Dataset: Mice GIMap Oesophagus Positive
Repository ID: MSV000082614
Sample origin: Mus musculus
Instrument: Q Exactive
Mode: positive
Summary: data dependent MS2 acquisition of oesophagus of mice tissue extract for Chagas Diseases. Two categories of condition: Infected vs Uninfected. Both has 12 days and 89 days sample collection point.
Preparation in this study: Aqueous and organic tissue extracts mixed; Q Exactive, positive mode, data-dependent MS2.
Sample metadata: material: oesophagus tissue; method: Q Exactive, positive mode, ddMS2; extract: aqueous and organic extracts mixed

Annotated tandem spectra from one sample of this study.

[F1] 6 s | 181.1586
55.0546:73[C4H7+] 67.0543:70[C5H7+] 79.0542:100[C6H7+] 81.0335:67[C5H5O+] 81.0699:82[C6H9+] 83.0491:55[C5H7O+ loss of C7H14] 93.0698:95[C7H9+ loss of C5H12O] 107.0855:64[C8H11+ loss of C4H10O] 121.1011:69[C9H13+ loss of C3H8O] 181.1584:57[precursor]
-> Composition C12H21O+; not identified further.

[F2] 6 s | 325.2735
55.0545:78[C4H7+] 57.0702:54[C4H9+] 67.0543:78[C5H7+] 69.0699:100[C5H9+] 81.0698:95[C6H9+] 83.0855:66[C6H11+] 93.0699:57[C7H9+] 95.0855:100[C7H11+] 97.1011:55[C7H13+] 109.1011:56[C8H13+]
-> Composition C20H37O3+; not identified further.

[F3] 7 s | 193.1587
67.0543:82[C5H7+] 79.0542:50[C6H7+] 81.0335:100[C5H5O+] 81.0699:90[C6H9+] 91.0542:59[C7H7+] 95.0491:55[C6H7O+ loss of C7H14] 95.0855:67[C7H11+ loss of C6H10O] 109.0648:41[C7H9O+ loss of C6H12] 119.0855:42[C9H11+ loss of C4H10O] 193.1586:51[precursor]
-> Composition C13H21O+; not identified further.

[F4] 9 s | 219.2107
57.0702:37[C4H9+] 67.0544:61[C5H7+] 79.0543:59[C6H7+] 81.0699:69[C6H9+] 93.0699:77[C7H9+] 95.0855:49[C7H11+] 107.0856:56[C8H11+] 121.1012:78[C9H13+ loss of C7H14] 135.1170:54[C10H15+ loss of C6H12] 219.2104:100[precursor]
-> Composition C16H27+; not identified further.

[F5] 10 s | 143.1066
55.0546:100[C4H7+ loss of C4H8O2] 57.0701:23[C4H9+ loss of C4H6O2] 69.0336:21[C4H5O+ loss of C4H10O] 69.0700:56[C5H9+ loss of C3H6O2] 73.0285:71[C3H5O2+ loss of C5H10] 79.0542:28[C6H7+ loss of C2H8O2] 81.0699:22[C6H9+ loss of C2H6O2] 83.0492:56[C5H7O+ loss of C3H8O] 83.0855:33[C6H11+ loss of C2H4O2] 143.1067:51[precursor]
-> Composition C8H15O2+; not identified further. Likely class: Lactones.

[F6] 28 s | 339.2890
55.0546:35[C4H7+] 57.0338:15[C3H5O+] 57.0702:15[C4H9+] 67.0544:22[C5H7+] 69.0700:42[C5H9+] 81.0699:26[C6H9+] 83.0855:22[C6H11+] 95.0855:26[C7H11+] 97.1012:18[C7H13+] 339.2889:100[precursor]
-> C21H40O4, seen as [M+H-H2O]+: MG 18:1. (monoacylglycerol)

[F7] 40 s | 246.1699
85.0284:100[C4H5O2+] 86.0964:15[C5H12N+] 87.0553:10 110.0236:8[C5H4NO2+] 141.1021:12 166.0863:11[C9H12NO2+ loss of C3H12O2] 187.0943:8 212.0916:13 229.1183:9 246.1696:41[precursor]
-> Composition C12H24NO4+; not identified further.

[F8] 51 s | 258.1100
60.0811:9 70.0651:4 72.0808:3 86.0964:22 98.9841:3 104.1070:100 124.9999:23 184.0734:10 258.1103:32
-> Unknown.

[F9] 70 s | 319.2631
67.0542:34[C5H7+] 79.0543:27[C6H7+] 81.0698:51[C6H9+] 91.0541:22[C7H7+] 93.0699:52[C7H9+] 95.0854:29[C7H11+] 105.0700:26[C8H9+] 119.0853:24[C9H11+] 121.1012:40[C9H13+] 319.2630:100[precursor]
-> Ion C21H35O2+; neutral C21H34O2, RDBE 5; structure open.

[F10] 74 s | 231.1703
55.0546:11[C4H7+] 72.0808:100[C4H10N+] 86.0964:24[C5H12N+] 128.9507:5 132.1019:4[C6H14NO2+ loss of C5H9NO] 161.0293:6 174.9854:3 185.1652:2 213.0018:3 231.1710:10[precursor]
-> Likely formula C11H22N2O3 ([M+H]+, ion C11H23N2O3+). Likely class: Carboxylic acids and derivatives.
Candidates for C11H22N2O3 [M+H]+, with the chance of each: Valylleucine, CC(C)CC(NC(=O)C(N)C(C)C)C(=O)O (0.08); ValylIsoleucine, CCC(C)C(NC(=O)C(N)C(C)C)C(=O)O (0.05); not listed (0.87)

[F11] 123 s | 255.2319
55.0546:70[C4H7+] 57.0702:100[C4H9+] 67.0544:46[C5H7+] 69.0700:82[C5H9+] 81.0700:61[C6H9+] 83.0855:71[C6H11+] 95.0855:57[C7H11+] 109.1012:52[C8H13+] 195.1380:97 219.2108:53[C16H27+ loss of 2 H2O]
-> 16-hydroxypalmitic acid, C16H32O3, [M+H-H2O]+, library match (level 2). SMILES O=C(O)CCCCCCCCCCCCCCCO Chain isomers are possible. Belongs to Fatty Acyls.

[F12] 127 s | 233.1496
56.0498:14[C3H6N+] 60.0446:37[C2H6NO+] 74.0601:79[C3H8NO+] 84.0808:12[C5H10N+] 86.0964:100[C5H12N+] 120.0808:25[C8H10N+] 132.1020:17[C6H14NO2+] 146.1175:49[C7H16NO2+ loss of C3H5NO2] 173.1285:31[C8H17N2O2+ loss of C2H4O2] 233.1502:41[precursor]
-> Composition C10H21N2O4+; not identified further. Likely class: Carboxylic acids and derivatives.

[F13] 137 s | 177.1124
56.9651:3 57.0338:5[C3H5O+] 57.0702:100[C4H9+] 85.0648:31[C5H9O+ loss of C3H8O3] 103.0754:7[C5H11O2+ loss of C3H6O2] 131.0014:3 145.0287:3 149.0121:4 149.0234:3 159.1016:16[C8H15O3+ loss of H2O]
-> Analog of MG 8:0; mass difference -42.0470, -C3H6. Formula C8H16O4, [M+H]+. Most simply C3H6 fewer (shorter chain), position undetermined. The formula is firmer than the structure.

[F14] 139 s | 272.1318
85.0284:13[C4H5O2+] 91.0542:17[C7H7+] 93.0699:100[C7H9+] 105.0699:11[C8H9+] 107.0856:22[C8H11+] 109.1012:11[C8H13+] 125.0420:12[C7H9S+] 133.1012:46[C10H13+] 151.1118:16[C10H15O+] 272.1316:92[precursor]
-> Best ion formula, uncertain: C13H22NO3S+. Another ion of the same compound would help confirm this.

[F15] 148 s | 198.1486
67.0543:35[C5H7+] 69.0700:84[C5H9+] 81.0697:34[C6H9+] 91.0542:56[C7H7+] 93.0698:32[C7H9+] 107.0856:33[C8H11+ loss of C3H9NO2] 135.1167:79[C10H15+ loss of CH5NO2] 152.1434:63[C10H18N+ loss of CH2O2] 153.1273:31[C10H17O+ loss of CH3NO] 198.1478:100[precursor]
-> Composition C11H20NO2+; not identified further.

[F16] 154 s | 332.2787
60.0446:100[C2H6NO+] 67.0543:7[C5H7+] 72.0808:10[C4H10N+] 74.0600:4[C3H8NO+] 81.0699:4 85.0283:13[C4H5O2+] 173.1284:5 201.1231:6 296.2581:4[C18H34NO2+ loss of 2 H2O] 314.2693:5[C18H36NO3+ loss of H2O]
-> Likely formula C18H37NO4 ([M+H]+, ion C18H38NO4+).

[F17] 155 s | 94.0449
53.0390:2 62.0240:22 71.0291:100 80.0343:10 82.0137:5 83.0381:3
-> No annotation.

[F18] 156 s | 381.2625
55.0546:57[C4H7+] 67.0544:24[C5H7+] 69.0700:37[C5H9+] 83.0855:100[C6H11+] 91.0542:25[C7H7+] 93.0700:28[C7H9+] 111.0803:24[C7H11O+] 175.0963:25[C8H15O4+] 209.1170:37[C12H17O3+] 345.2420:48[C22H33O3+ loss of 2 H2O]
-> Composition C22H37O5+; not identified further. Likely class: Fatty Acyls.

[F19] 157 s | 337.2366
55.0545:28[C4H7+] 67.0543:42[C5H7+] 81.0699:40[C6H9+] 93.0698:29[C7H9+] 95.0854:30[C7H11+] 105.0698:27[C8H9+] 119.0855:27[C9H11+] 145.0282:44[C9H5O2+] 177.0545:100[C10H9O3+] 301.2157:48[C20H29O2+ loss of 2 H2O]
-> Composition C20H33O4+; not identified further.

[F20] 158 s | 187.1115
81.0698:20[C6H9+] 88.0215:45 91.0542:75[C7H7+ loss of C6H8O] 117.0697:20[C9H9+ loss of C4H6O] 128.0620:13[C10H8+•] 131.0854:18[C10H11+ loss of C3H4O] 141.0698:52[C11H9+ loss of C2H6O] 143.0855:32[C11H11+ loss of C2H4O] 169.1010:63[C13H13+ loss of H2O] 187.1117:100[precursor]
-> Composition C13H15O+; not identified further.

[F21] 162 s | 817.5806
70.0651:14 84.0807:9 105.0698:10[C8H9+] 119.0854:9[C9H11+] 133.1010:8[C10H13+] 145.1010:11[C11H13+] 159.1165:10[C12H15+] 213.1635:9[C16H21+] 355.2625:100[C24H35O2+] 373.2730:61[C24H37O3+]
-> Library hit: cholic acid; C24H40O5; [2M+H]+; CC(CCC(=O)O)C1CCC2C3C(O)CC4CC(O)CCC4(C)C3CC(O)C12C. (Lipids and lipid-like molecules / Steroids and steroid derivatives)

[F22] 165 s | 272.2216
55.0545:15[C4H7+] 57.0702:14[C4H9+] 67.0543:16[C5H7+] 69.0698:19[C5H9+] 81.0698:18[C6H9+] 93.0697:14[C7H9+] 95.0855:22[C7H11+] 109.1010:14[C8H13+] 236.2000:13[C15H26NO+ loss of 2 H2O] 254.2112:100[C15H28NO2+ loss of H2O]
-> Level 3: related to the [M+H]+ ion of 2-hydroxypentadecanal oxime, CCCCCCCCCCCCCC(O)C=NO, with +O -H2 (+13.9793 Da). So [M+H]+ of C15H29NO3. The link is tentative.

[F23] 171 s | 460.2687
69.0336:5[C4H5O+] 91.0541:4[C7H7+] 107.0855:14[C8H11+] 119.0855:100[C9H11+] 129.0545:2 133.0647:2 135.0804:20[C9H11O+] 281.1380:4[C15H21O5+] 415.2109:9[C24H31O6+ loss of C2H7N]
-> Precursor ion composition C26H38NO6+; no structure assigned.

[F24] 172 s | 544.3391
60.0810:7[C3H10N+] 71.0729:3 86.0963:33[C5H12N+] 98.9840:3 104.1068:12[C5H14NO+] 124.9997:22 184.0731:100 544.3394:4[precursor]
-> Composition C26H52NNaO7P+; not identified further. Likely class: Glycerophospholipids. Another ion of the same compound would help confirm this.

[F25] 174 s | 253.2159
55.0545:51[C4H7+] 67.0543:65[C5H7+] 69.0700:89[C5H9+] 81.0699:92[C6H9+] 83.0855:60[C6H11+] 95.0855:100[C7H11+] 97.1012:41[C7H13+] 109.1012:45[C8H13+] 217.1950:73[C16H25+ loss of 2 H2O] 235.2057:66[C16H27O+ loss of H2O]
-> Composition C16H29O2+; not identified further. Likely class: Fatty Acyls.

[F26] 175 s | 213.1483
55.0545:30[C4H7+] 88.0756:51 93.0698:24[C7H9+] 95.0854:22[C7H11+] 107.0853:30[C8H11+] 111.0440:100[C6H7O2+] 125.0596:29[C7H9O2+ loss of C5H12O] 135.1166:27[C10H15+ loss of C2H6O3] 163.1116:26[C11H15O+ loss of CH6O2] 181.1222:79[C11H17O2+ loss of CH4O]
-> Likely formula C12H20O3 ([M+H]+, ion C12H21O3+).

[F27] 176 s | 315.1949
131.0854:6[C10H11+] 145.0647:8[C10H9O+] 147.0804:7[C10H11O+] 171.0803:10[C12H11O+] 187.1117:100[C13H15O+] 199.1116:11[C14H15O+] 213.1272:10[C15H17O+] 227.1430:6[C16H19O+ loss of C4H8O2] 269.1899:6[C19H25O+ loss of CH2O2] 315.1952:81[precursor]
-> Putatively 1,4a-dimethyl-9-oxo-7-propan-2-yl-3,4,10,10a-tetrahydro-2H-phenanthrene-1-carboxylic acid (C20H26O3, [M+H]+): CC(C)c1ccc2c(c1)C(=O)CC1C(C)(C(=O)O)CCCC21C. (Lipids and lipid-like molecules / Prenol lipids)

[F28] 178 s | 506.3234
60.0810:19[C3H10N+] 62.0602:19[C2H8NO+] 67.0543:21[C5H7+] 81.0699:22[C6H9+] 86.0963:85[C5H12N+] 95.0855:20[C7H11+] 104.1069:100[C5H14NO+] 124.9997:62[C2H6O4P+] 184.0732:40[C5H15NO4P+] 365.3045:74[C23H41O3+]
-> Composition C25H49NO7P+; not identified further. Likely class: Glycerophospholipids.

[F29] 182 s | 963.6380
70.0651:12[C4H8N+] 71.0855:8[C5H11+] 84.0807:8[C5H10N+] 95.0855:8[C7H11+] 98.9842:6[H4O4P+] 310.3098:12[C20H40NO+] 341.3046:100[C21H41O3+] 421.2713:7[C21H42O6P+] 464.3129:44[C23H47NO6P+] 482.3235:71[C23H49NO7P+]
-> Composition C46H97N2O14P2+; not identified further. Likely class: Glycerophospholipids.

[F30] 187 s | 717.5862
60.0810:6[C3H10N+] 71.0729:3 86.0963:31[C5H12N+] 98.9840:4 104.1068:3 124.9996:23[C2H6O4P+] 184.0731:100[C5H15NO4P+]
-> [M+H]+ of SM 35:1;O2, C40H81N2O6P (rule-based lipid annotation).

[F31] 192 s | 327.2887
55.0545:60[C4H7+] 57.0701:47[C4H9+] 62.0603:53 67.0543:71[C5H7+] 69.0700:92[C5H9+] 81.0698:100[C6H9+] 83.0855:74[C6H11+] 95.0855:99[C7H11+] 97.1012:71[C7H13+] 109.1011:55[C8H13+]
-> Composition C20H39O3+; not identified further.

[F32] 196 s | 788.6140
60.0809:6[C3H10N+] 71.0729:5 86.0963:33[C5H12N+] 98.9840:4 104.1068:2 124.9996:22[C2H6O4P+] 146.9815:3 184.0730:100[C5H15NO4P+]
-> [M+H]+ of PC 36:1, C44H86NO8P.

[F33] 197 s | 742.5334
57.0701:40[C4H9+] 71.0730:18 71.0855:24[C5H11+] 86.0963:100[C5H12N+] 95.0854:15[C7H11+] 124.9997:24 146.9816:76[C2H5NaO4P+] 184.0732:98 559.4676:20[C34H64NaO4+] 683.4755:15
-> Composition C39H78NNaO8P+; not identified further. Likely class: Glycerophospholipids. Another ion of the same compound would help confirm this.

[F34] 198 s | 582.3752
57.0701:34[C4H9+] 60.0446:19[C2H6NO+] 71.0855:19[C5H11+] 88.0392:79[C3H6NO2+] 95.0855:15[C7H11+] 98.9841:50[H4O4P+] 106.0498:38[C3H8NO3+] 155.0102:32[C3H8O5P+] 397.3669:100[C25H49O3+] 477.3331:20[C25H50O6P+]
-> [M+H]+ of LPS 22:0, C28H56NO9P.

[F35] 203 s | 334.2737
67.0543:10[C5H7+] 81.0698:16[C6H9+] 93.0699:6[C7H9+] 94.0652:8[C6H8N+] 95.0855:14[C7H11+] 108.0807:10[C7H10N+] 109.1014:7[C8H13+] 136.1121:24[C9H14N+] 317.2829:6 334.2751:100[precursor]
-> Composition C21H36NO2+; not identified further.

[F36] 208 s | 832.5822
67.0544:17[C5H7+] 71.0730:22 81.0699:14[C6H9+] 86.0964:100[C5H12N+] 91.0542:21[C7H7+] 95.0855:15[C7H11+] 146.9817:70[C2H5NaO4P+] 184.0734:40 649.5159:44 773.5074:16[C43H75NaO8P+ loss of C3H9N]
-> Best ion formula, uncertain: C46H84NNaO8P+. Likely class: Glycerophospholipids.

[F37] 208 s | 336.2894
55.0546:51[C4H7+] 67.0544:58[C5H7+] 69.0700:69[C5H9+] 81.0699:78[C6H9+] 83.0855:48[C6H11+] 95.0856:70[C7H11+] 97.1012:30[C7H13+] 109.1012:34[C8H13+] 319.2995:43 336.2895:100[precursor]
-> Composition C21H38NO2+; not identified further.

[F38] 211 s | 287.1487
69.0336:11[C4H5O+] 105.0698:4[C8H9+] 113.0597:100[C6H9O2+] 131.0856:2 269.2276:3
-> Likely formula C14H22O6 ([M+H]+, ion C14H23O6+).
Candidates for C14H22O6 [M+H]+, with the chance of each: C=C(C)C(=O)OCCOCCOCCOC(=O)C(=C)C (0.37); C=C(C)C(=O)OC(C)OCCOC(C)OC(=O)C(=C)C (0.07); not listed (0.56)
